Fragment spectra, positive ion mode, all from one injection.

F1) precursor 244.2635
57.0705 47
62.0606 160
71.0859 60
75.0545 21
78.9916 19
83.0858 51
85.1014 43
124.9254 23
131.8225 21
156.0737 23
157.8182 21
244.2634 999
Likely formula C15H33NO ([M+H]+, ion C15H34NO+). RT 1087 s.
Peak formulas, by exact mass: 244.2634 = precursor; 85.1014 = C6H13+ (C9H21NO lost); 83.0858 = C6H11+ (C9H23NO lost); 71.0859 = C5H11+ (C10H23NO lost); 62.0606 = C2H8NO+ (C13H26 lost); 57.0705 = C4H9+ (C11H25NO lost)
Possible structures for C15H33NO [M+H]+ (probability): 2-(tridecan-2-ylamino)ethanol, CCCCCCCCCCCC(C)NCCO: 0.15; none of these: 0.85

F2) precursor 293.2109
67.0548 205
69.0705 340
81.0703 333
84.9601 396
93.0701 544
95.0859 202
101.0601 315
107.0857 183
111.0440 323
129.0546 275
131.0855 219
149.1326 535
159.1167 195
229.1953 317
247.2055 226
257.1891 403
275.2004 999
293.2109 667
Ion formula C18H29O3+; adduct and structure open. RT 1089 s.
Peak formulas, by exact mass: 293.2109 = precursor; 275.2004 = C18H27O2+ (H2O lost); 247.2055 = C17H27O+ (CH2O2 lost); 229.1953 = C17H25+ (CH2O2 + H2O lost); 159.1167 = C12H15+ (C6H14O3 lost); 149.1326 = C11H17+ (C7H12O3 lost); 131.0855 = C10H11+ (C8H18O3 lost); 129.0546 = C6H9O3+ (C12H20 lost); 111.0440 = C6H7O2+ (C12H22O lost); 107.0857 = C8H11+ (C10H18O3 lost); 101.0601 = C5H9O2+ (C13H20O lost); 95.0859 = C7H11+ (C11H18O3 lost); 93.0701 = C7H9+; 81.0703 = C6H9+; 69.0705 = C5H9+; 67.0548 = C5H7+

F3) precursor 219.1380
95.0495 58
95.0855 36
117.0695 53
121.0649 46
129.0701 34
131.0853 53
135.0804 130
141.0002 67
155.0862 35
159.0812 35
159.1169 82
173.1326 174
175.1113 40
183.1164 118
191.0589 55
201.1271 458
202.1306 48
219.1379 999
Ion formula C14H19O2+; adduct and structure open. RT 1094 s.
Peak formulas, by exact mass: 219.1379 = precursor; 201.1271 = C14H17O+ (H2O lost); 183.1164 = C14H15+ (2 H2O lost); 175.1113 = C12H15O+ (C2H4O lost); 173.1326 = C13H17+ (CH2O2 lost); 159.1169 = C12H15+ (C2H4O2 lost); 159.0812 = C11H11O+ (C3H8O lost); 155.0862 = C12H11+ (C2H8O2 lost); 135.0804 = C9H11O+ (C5H8O lost); 131.0853 = C10H11+ (C4H8O2 lost); 129.0701 = C10H9+ (C4H10O2 lost); 121.0649 = C8H9O+ (C6H10O lost); 117.0695 = C9H9+ (C5H10O2 lost); 95.0855 = C7H11+ (C7H8O2 lost); 95.0495 = C6H7O+ (C8H12O lost)

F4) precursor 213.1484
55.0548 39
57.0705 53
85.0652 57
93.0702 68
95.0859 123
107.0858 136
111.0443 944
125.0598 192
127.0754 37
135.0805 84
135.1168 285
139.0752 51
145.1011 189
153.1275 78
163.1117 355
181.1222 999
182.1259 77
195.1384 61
Ion formula C12H21O3+; adduct and structure open. RT 1096 s.
Peak formulas, by exact mass: 195.1384 = C12H19O2+ (H2O lost); 181.1222 = C11H17O2+ (CH4O lost); 163.1117 = C11H15O+ (CH6O2 lost); 153.1275 = C10H17O+ (C2H4O2 lost); 145.1011 = C11H13+ (CH8O3 lost); 139.0752 = C8H11O2+ (C4H10O lost); 135.1168 = C10H15+ (C2H6O3 lost); 135.0805 = C9H11O+ (C3H10O2 lost); 125.0598 = C7H9O2+ (C5H12O lost); 111.0443 = C6H7O2+ (C6H14O lost); 107.0858 = C8H11+ (C4H10O3 lost); 95.0859 = C7H11+ (C5H10O3 lost); 93.0702 = C7H9+ (C5H12O3 lost); 85.0652 = C5H9O+ (C7H12O2 lost); 57.0705 = C4H9+ (C8H12O3 lost)

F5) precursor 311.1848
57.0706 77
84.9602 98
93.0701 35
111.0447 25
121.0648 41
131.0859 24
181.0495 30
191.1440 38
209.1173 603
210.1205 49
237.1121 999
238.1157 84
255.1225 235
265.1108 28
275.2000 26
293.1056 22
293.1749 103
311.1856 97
Tentative composition C17H27O5+. RT 1096 s.
Peak formulas, by exact mass: 311.1856 = precursor; 293.1749 = C17H25O4+ (H2O lost); 255.1225 = C13H19O5+ (C4H8 lost); 237.1121 = C13H17O4+ (C4H10O lost); 209.1173 = C12H17O3+ (C5H10O2 lost); 121.0648 = C8H9O+ (C9H18O4 lost); 57.0706 = C4H9+

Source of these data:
Organism or sample type: Pavona decussata
MS platform: ThermoTM Q-ExactiveTM mass spectrometer
Preparation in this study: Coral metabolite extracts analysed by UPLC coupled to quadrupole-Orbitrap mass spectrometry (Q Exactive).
Material: coral
Title: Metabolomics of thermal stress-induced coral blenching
